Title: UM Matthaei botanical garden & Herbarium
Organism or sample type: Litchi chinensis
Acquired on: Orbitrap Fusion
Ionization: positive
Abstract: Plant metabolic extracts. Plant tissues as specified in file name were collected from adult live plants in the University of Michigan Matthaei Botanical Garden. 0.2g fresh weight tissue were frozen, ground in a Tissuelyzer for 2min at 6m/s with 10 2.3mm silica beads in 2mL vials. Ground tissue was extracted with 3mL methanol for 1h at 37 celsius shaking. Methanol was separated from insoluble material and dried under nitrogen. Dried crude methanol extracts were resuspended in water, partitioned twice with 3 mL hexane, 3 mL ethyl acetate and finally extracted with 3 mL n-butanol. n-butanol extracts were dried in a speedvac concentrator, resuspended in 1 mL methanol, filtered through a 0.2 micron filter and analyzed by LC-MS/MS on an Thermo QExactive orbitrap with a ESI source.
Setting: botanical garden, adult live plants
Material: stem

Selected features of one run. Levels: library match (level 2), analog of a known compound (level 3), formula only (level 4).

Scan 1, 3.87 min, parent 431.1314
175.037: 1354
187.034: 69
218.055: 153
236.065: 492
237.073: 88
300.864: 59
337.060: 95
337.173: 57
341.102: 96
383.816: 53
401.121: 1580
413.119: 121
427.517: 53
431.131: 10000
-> Likely formula C20H24O9 ([M+Na]+, ion C20H24NaO9+). This ion alone may not settle the call. Estimated probability 0.92.
Assigned peaks: 431.131 = C20H24NaO9+ precursor; 413.119 = C20H22NaO8+ loss of H2O; 401.121 = C19H22NaO8+ loss of CH2O; 341.102 = C19H17O6+ loss of CH7NaO3; 237.073 = C10H14NaO5+ loss of C10H10O4; 236.065 = C10H13NaO5+•; 175.037 = C8H8NaO3+

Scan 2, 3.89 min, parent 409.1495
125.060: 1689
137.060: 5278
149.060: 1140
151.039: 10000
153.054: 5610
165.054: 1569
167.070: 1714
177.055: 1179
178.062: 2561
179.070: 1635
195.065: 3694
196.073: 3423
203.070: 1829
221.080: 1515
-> Likely formula C20H24O9 ([M+H]+, ion C20H25O9+). Estimated probability 0.96.
Possible structures for C20H24O9 [M+H]+ (probability): COc1cc(C(=O)C(CO)Oc2ccc(C(O)C(O)CO)cc2OC)ccc1O (in silico) 0.14; other 0.86
Assigned peaks: 221.080 = C12H13O4+ loss of C8H12O5; 203.070 = C12H11O3+; 196.073 = C10H12O4+•; 195.065 = C10H11O4+; 179.070 = C10H11O3+; 178.062 = C10H10O3+•; 177.055 = C10H9O3+; 167.070 = C9H11O3+; 165.054 = C9H9O3+; 153.054 = C8H9O3+; 151.039 = C8H7O3+; 149.060 = C9H9O2+; 137.060 = C8H9O2+; 125.060 = C7H9O2+

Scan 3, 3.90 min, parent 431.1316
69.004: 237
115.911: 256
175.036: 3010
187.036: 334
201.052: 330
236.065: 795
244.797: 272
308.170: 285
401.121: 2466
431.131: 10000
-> Likely formula C20H24O9 ([M+Na]+, ion C20H24NaO9+). This ion alone may not settle the call. Estimated probability 0.92.
Assigned peaks: 431.131 = C20H24NaO9+ precursor; 401.121 = C19H22NaO8+ loss of CH2O; 236.065 = C10H13NaO5+•; 201.052 = C10H10NaO3+; 187.036 = C9H8NaO3+; 175.036 = C8H8NaO3+

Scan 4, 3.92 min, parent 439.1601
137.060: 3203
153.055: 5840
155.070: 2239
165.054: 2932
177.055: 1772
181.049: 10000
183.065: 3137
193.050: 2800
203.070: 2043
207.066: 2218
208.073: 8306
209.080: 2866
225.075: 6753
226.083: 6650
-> Likely formula C21H26O10 ([M+H]+, ion C21H27O10+). Estimated probability 0.82.
Assigned peaks: 226.083 = C11H14O5+•; 225.075 = C11H13O5+; 208.073 = C11H12O4+•; 207.066 = C11H11O4+; 203.070 = C12H11O3+; 193.050 = C10H9O4+; 183.065 = C9H11O4+; 181.049 = C9H9O4+; 177.055 = C10H9O3+; 165.054 = C9H9O3+; 155.070 = C8H11O3+; 153.055 = C8H9O3+; 137.060 = C8H9O2+

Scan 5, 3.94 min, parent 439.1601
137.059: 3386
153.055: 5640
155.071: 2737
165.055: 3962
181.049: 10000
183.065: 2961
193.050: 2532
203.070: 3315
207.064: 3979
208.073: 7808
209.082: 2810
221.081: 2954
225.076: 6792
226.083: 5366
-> Likely formula C21H26O10 ([M+H]+, ion C21H27O10+). Estimated probability 0.82.
Assigned peaks: 226.083 = C11H14O5+•; 225.076 = C11H13O5+; 221.081 = C12H13O4+; 209.082 = C11H13O4+; 208.073 = C11H12O4+•; 207.064 = C11H11O4+; 203.070 = C12H11O3+; 193.050 = C10H9O4+; 183.065 = C9H11O4+; 181.049 = C9H9O4+; 165.055 = C9H9O3+; 155.071 = C8H11O3+; 153.055 = C8H9O3+; 137.059 = C8H9O2+

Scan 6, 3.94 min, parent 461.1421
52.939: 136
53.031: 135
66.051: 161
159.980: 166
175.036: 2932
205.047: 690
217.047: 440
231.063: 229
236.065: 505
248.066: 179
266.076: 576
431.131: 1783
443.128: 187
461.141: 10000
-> Likely formula C21H26O10 ([M+Na]+, ion C21H26NaO10+). Estimated probability 0.91.
Assigned peaks: 461.141 = C21H26NaO10+ precursor; 431.131 = C20H24NaO9+ loss of CH2O; 266.076 = C11H15NaO6+•; 236.065 = C10H13NaO5+•; 231.063 = C11H12NaO4+; 217.047 = C10H10NaO4+; 205.047 = C9H10NaO4+; 175.036 = C8H8NaO3+

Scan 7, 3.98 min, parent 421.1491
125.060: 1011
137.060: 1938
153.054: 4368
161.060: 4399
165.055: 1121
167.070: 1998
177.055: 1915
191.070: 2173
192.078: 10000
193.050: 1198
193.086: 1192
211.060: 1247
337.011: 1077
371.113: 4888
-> Likely formula C21H24O9 ([M+H]+, ion C21H25O9+). Estimated probability 0.82.
Assigned peaks: 371.113 = C20H19O7+ loss of CH6O2; 211.060 = C10H11O5+; 193.086 = C11H13O3+; 193.050 = C10H9O4+; 192.078 = C11H12O3+•; 191.070 = C11H11O3+; 177.055 = C10H9O3+; 167.070 = C9H11O3+; 165.055 = C9H9O3+; 161.060 = C10H9O2+; 153.054 = C8H9O3+; 137.060 = C8H9O2+; 125.060 = C7H9O2+

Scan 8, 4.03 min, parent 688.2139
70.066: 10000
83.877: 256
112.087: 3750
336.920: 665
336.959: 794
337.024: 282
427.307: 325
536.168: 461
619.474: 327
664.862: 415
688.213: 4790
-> Unknown.

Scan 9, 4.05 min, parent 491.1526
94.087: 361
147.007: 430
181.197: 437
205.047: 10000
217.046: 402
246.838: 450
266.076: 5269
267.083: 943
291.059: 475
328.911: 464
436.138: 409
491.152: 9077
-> Likely formula C22H28O11 ([M+Na]+, ion C22H28NaO11+). Estimated probability 0.97.
Possible structures for C22H28O11 [M+Na]+ (probability): COc1cc(C(=O)C(CO)Oc2c(OC)cc(C(O)C(O)CO)cc2OC)cc(OC)c1O (in silico) 0.19; other 0.81
Assigned peaks: 491.152 = C22H28NaO11+ precursor; 267.083 = C11H16NaO6+; 266.076 = C11H15NaO6+•; 205.047 = C9H10NaO4+

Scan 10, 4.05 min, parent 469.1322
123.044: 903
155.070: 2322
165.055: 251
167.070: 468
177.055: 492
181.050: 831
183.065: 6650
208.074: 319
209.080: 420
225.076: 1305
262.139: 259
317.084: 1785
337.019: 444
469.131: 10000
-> Likely formula C19H26O12 ([M+Na]+, ion C19H26NaO12+). Estimated probability 0.97.
Assigned peaks: 469.131 = C19H26NaO12+ precursor; 337.019 = C12H10NaO10+ loss of C7H16O2; 317.084 = C11H18NaO9+ loss of C8H8O3; 225.076 = C11H13O5+; 209.080 = C11H13O4+; 183.065 = C9H11O4+; 181.050 = C9H9O4+; 177.055 = C10H9O3+; 167.070 = C9H11O3+; 155.070 = C8H11O3+; 123.044 = C7H7O2+

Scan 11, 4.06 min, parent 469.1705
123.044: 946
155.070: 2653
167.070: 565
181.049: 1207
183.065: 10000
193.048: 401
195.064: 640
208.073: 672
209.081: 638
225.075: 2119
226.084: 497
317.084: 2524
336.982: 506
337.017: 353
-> Likely formula C22H28O11 ([M+H]+, ion C22H29O11+). Estimated probability 0.94.
Possible structures for C22H28O11 [M+H]+ (probability): COc1cc(C(=O)C(CO)Oc2c(OC)cc(C(O)C(O)CO)cc2OC)cc(OC)c1O (in silico) 0.13; other 0.87
Assigned peaks: 225.075 = C11H13O5+; 209.081 = C11H13O4+; 195.064 = C10H11O4+; 183.065 = C9H11O4+; 181.049 = C9H9O4+; 167.070 = C9H11O3+; 155.070 = C8H11O3+; 123.044 = C7H7O2+

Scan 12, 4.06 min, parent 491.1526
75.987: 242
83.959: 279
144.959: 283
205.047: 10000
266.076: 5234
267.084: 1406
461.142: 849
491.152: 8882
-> Likely formula C22H28O11 ([M+Na]+, ion C22H28NaO11+). Estimated probability 0.98.
Possible structures for C22H28O11 [M+Na]+ (probability): COc1cc(C(=O)C(CO)Oc2c(OC)cc(C(O)C(O)CO)cc2OC)cc(OC)c1O (in silico) 0.19; other 0.81
Assigned peaks: 491.152 = C22H28NaO11+ precursor; 461.142 = C21H26NaO10+ loss of CH2O; 267.084 = C11H16NaO6+; 266.076 = C11H15NaO6+•; 205.047 = C9H10NaO4+

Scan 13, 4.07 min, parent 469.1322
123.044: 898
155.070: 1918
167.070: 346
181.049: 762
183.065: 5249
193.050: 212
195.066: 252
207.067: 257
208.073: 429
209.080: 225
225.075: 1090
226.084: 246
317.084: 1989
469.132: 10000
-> Likely formula C19H26O12 ([M+Na]+, ion C19H26NaO12+). Estimated probability 0.97.
Assigned peaks: 469.132 = C19H26NaO12+ precursor; 317.084 = C11H18NaO9+ loss of C8H8O3; 225.075 = C11H13O5+; 209.080 = C11H13O4+; 195.066 = C10H11O4+; 193.050 = C10H9O4+; 183.065 = C9H11O4+; 181.049 = C9H9O4+; 167.070 = C9H11O3+; 155.070 = C8H11O3+; 123.044 = C7H7O2+

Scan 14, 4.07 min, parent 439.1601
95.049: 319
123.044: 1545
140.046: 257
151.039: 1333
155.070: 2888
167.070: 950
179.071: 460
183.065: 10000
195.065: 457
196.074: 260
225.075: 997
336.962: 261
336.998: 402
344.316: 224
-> Likely formula C21H26O10 ([M+H]+, ion C21H27O10+). Estimated probability 0.98.
Possible structures for C21H26O10 [M+H]+ (probability): COc1cc(C(O)C(CO)Oc2c(OC)cc(C(=O)CO)cc2OC)cc(OC)c1O (in silico) 0.19; other 0.81
Assigned peaks: 225.075 = C11H13O5+; 195.065 = C10H11O4+; 183.065 = C9H11O4+; 179.071 = C10H11O3+; 167.070 = C9H11O3+; 155.070 = C8H11O3+; 151.039 = C8H7O3+; 123.044 = C7H7O2+

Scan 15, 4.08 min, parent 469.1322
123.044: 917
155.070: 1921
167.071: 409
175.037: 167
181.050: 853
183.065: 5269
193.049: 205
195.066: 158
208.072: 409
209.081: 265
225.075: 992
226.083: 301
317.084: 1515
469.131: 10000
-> Likely formula C19H26O12 ([M+Na]+, ion C19H26NaO12+). Estimated probability 0.97.
Assigned peaks: 469.131 = C19H26NaO12+ precursor; 317.084 = C11H18NaO9+ loss of C8H8O3; 225.075 = C11H13O5+; 209.081 = C11H13O4+; 183.065 = C9H11O4+; 181.050 = C9H9O4+; 167.071 = C9H11O3+; 155.070 = C8H11O3+; 123.044 = C7H7O2+

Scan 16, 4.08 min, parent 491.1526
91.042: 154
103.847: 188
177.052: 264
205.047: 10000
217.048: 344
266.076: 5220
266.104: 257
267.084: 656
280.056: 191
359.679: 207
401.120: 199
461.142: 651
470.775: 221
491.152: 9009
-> Likely formula C22H28O11 ([M+Na]+, ion C22H28NaO11+). Estimated probability 0.98.
Possible structures for C22H28O11 [M+Na]+ (probability): COc1cc(C(=O)C(CO)Oc2c(OC)cc(C(O)C(O)CO)cc2OC)cc(OC)c1O (in silico) 0.19; other 0.81
Assigned peaks: 491.152 = C22H28NaO11+ precursor; 461.142 = C21H26NaO10+ loss of CH2O; 267.084 = C11H16NaO6+; 266.076 = C11H15NaO6+•; 205.047 = C9H10NaO4+

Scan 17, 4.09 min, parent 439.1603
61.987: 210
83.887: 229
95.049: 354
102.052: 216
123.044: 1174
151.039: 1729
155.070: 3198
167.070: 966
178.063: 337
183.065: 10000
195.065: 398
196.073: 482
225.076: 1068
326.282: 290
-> Likely formula C21H26O10 ([M+H]+, ion C21H27O10+). Estimated probability 0.98.
Possible structures for C21H26O10 [M+H]+ (probability): COc1cc(C(O)C(CO)Oc2c(OC)cc(C(=O)CO)cc2OC)cc(OC)c1O (in silico) 0.19; other 0.81
Assigned peaks: 225.076 = C11H13O5+; 183.065 = C9H11O4+; 167.070 = C9H11O3+; 155.070 = C8H11O3+; 151.039 = C8H7O3+; 123.044 = C7H7O2+

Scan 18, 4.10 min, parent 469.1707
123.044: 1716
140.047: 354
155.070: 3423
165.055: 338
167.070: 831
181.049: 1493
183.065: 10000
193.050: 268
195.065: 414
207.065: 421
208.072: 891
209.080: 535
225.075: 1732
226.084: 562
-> The ion is C22H29O11+. Estimated probability 0.98.
Assigned peaks: 225.075 = C11H13O5+; 209.080 = C11H13O4+; 207.065 = C11H11O4+; 195.065 = C10H11O4+; 183.065 = C9H11O4+; 181.049 = C9H9O4+; 167.070 = C9H11O3+; 155.070 = C8H11O3+; 123.044 = C7H7O2+

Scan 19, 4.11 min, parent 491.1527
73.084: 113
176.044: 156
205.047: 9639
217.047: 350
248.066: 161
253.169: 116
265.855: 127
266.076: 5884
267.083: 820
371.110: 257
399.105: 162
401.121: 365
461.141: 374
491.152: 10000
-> Likely formula C22H28O11 ([M+Na]+, ion C22H28NaO11+). Estimated probability 0.98.
Possible structures for C22H28O11 [M+Na]+ (probability): COc1cc(C(=O)C(CO)Oc2c(OC)cc(C(O)C(O)CO)cc2OC)cc(OC)c1O (in silico) 0.19; other 0.81
Assigned peaks: 491.152 = C22H28NaO11+ precursor; 267.083 = C11H16NaO6+; 266.076 = C11H15NaO6+•; 205.047 = C9H10NaO4+

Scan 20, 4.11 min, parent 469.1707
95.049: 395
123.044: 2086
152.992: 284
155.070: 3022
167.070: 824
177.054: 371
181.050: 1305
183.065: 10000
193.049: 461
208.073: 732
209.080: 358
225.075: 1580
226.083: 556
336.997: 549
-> Likely formula C22H28O11 ([M+H]+, ion C22H29O11+). Estimated probability 0.96.
Possible structures for C22H28O11 [M+H]+ (probability): COc1cc(C(=O)C(CO)Oc2c(OC)cc(C(O)C(O)CO)cc2OC)cc(OC)c1O (in silico) 0.13; other 0.87
Assigned peaks: 225.075 = C11H13O5+; 193.049 = C10H9O4+; 183.065 = C9H11O4+; 181.050 = C9H9O4+; 167.070 = C9H11O3+; 155.070 = C8H11O3+; 123.044 = C7H7O2+

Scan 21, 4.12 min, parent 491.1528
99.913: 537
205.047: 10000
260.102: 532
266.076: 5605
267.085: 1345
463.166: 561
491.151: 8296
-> Likely formula C22H28O11 ([M+Na]+, ion C22H28NaO11+). Estimated probability 0.97.
Possible structures for C22H28O11 [M+Na]+ (probability): COc1cc(C(=O)C(CO)Oc2c(OC)cc(C(O)C(O)CO)cc2OC)cc(OC)c1O (in silico) 0.19; other 0.81
Assigned peaks: 491.151 = C22H28NaO11+ precursor; 267.085 = C11H16NaO6+; 266.076 = C11H15NaO6+•; 205.047 = C9H10NaO4+

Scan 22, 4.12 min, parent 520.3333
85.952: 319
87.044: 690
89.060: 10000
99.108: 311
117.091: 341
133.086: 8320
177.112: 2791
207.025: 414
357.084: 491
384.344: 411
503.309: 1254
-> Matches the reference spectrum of undecaethylene glycol. Formula C22H46O12, ion [M+NH4]+, structure OCCOCCOCCOCCOCCOCCOCCOCCOCCOCCOCCO. Belongs to Organooxygen compounds.
Assigned peaks: 503.309 = C22H47O12+ loss of NH3; 177.112 = C8H17O4+ (*CCOCCOCCOCCO); 133.086 = C6H13O3+ (*CCOCCOCCO); 89.060 = C4H9O2+ (*CCOCCO); 87.044 = C4H7O2+

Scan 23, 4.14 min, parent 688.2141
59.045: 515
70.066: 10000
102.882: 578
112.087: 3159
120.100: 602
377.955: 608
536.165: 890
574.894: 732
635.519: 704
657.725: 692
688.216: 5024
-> Unassigned.

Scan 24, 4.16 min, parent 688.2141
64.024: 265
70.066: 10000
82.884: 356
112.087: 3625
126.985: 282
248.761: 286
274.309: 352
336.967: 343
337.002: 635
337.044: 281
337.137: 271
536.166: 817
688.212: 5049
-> Not annotated.

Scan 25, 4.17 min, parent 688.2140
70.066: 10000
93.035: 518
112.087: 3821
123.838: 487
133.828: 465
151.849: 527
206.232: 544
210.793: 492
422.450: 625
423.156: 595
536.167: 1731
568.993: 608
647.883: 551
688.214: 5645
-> Unknown.

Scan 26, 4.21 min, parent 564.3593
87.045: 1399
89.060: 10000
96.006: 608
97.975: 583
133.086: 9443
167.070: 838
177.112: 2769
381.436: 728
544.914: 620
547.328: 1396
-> [M+NH4]+ of C24H50O13. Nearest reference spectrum dodecaethylene glycol, OCCOCCOCCOCCOCCOCCOCCOCCOCCOCCOCCOCCO; the fit is partial, so an isomer is as likely. Belongs to Organic oxygen compounds / Organooxygen compounds.
Assigned peaks: 177.112 = C8H17O4+; 133.086 = C6H13O3+; 89.060 = C4H9O2+; 87.045 = C4H7O2+

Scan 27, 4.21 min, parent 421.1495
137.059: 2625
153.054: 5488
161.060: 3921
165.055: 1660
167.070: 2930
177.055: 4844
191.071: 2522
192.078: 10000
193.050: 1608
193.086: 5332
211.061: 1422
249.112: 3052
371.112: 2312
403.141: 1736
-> Likely formula C21H24O9 ([M+H]+, ion C21H25O9+). Estimated probability 0.82.
Assigned peaks: 403.141 = C21H23O8+ loss of H2O; 371.112 = C20H19O7+ loss of CH6O2; 249.112 = C14H17O4+ loss of C7H8O5; 211.061 = C10H11O5+; 193.086 = C11H13O3+; 193.050 = C10H9O4+; 192.078 = C11H12O3+•; 191.071 = C11H11O3+; 177.055 = C10H9O3+; 167.070 = C9H11O3+; 165.055 = C9H9O3+; 161.060 = C10H9O2+; 153.054 = C8H9O3+; 137.059 = C8H9O2+

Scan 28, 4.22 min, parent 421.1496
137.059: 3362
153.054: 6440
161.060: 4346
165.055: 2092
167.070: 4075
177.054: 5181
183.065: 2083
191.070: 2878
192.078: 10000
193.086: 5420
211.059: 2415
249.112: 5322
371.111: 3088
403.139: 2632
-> Likely formula C21H24O9 ([M+H]+, ion C21H25O9+). Estimated probability 0.82.
Assigned peaks: 403.139 = C21H23O8+ loss of H2O; 371.111 = C20H19O7+ loss of CH6O2; 249.112 = C14H17O4+ loss of C7H8O5; 211.059 = C10H11O5+; 193.086 = C11H13O3+; 192.078 = C11H12O3+•; 191.070 = C11H11O3+; 183.065 = C9H11O4+; 177.054 = C10H9O3+; 167.070 = C9H11O3+; 165.055 = C9H9O3+; 161.060 = C10H9O2+; 153.054 = C8H9O3+; 137.059 = C8H9O2+

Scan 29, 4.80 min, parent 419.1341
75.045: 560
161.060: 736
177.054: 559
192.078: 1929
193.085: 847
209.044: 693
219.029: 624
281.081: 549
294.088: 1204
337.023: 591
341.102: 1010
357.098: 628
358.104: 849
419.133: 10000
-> Best ion formula, uncertain: C21H23O9+. Estimated probability 0.61.
Assigned peaks: 419.133 = C21H23O9+ precursor; 358.104 = C19H18O7+•; 357.098 = C19H17O7+ loss of C2H6O2; 341.102 = C19H17O6+ loss of C2H6O3; 294.088 = C18H14O4+•; 281.081 = C17H13O4+ loss of C4H10O5; 219.029 = C11H7O5+; 209.044 = C10H9O5+; 193.085 = C11H13O3+; 192.078 = C11H12O3+•; 177.054 = C10H9O3+; 161.060 = C10H9O2+; 75.045 = C3H7O2+

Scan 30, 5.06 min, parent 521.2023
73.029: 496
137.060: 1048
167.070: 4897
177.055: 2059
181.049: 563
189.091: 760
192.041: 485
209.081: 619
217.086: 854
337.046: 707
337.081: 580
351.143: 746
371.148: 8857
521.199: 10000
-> Unknown.
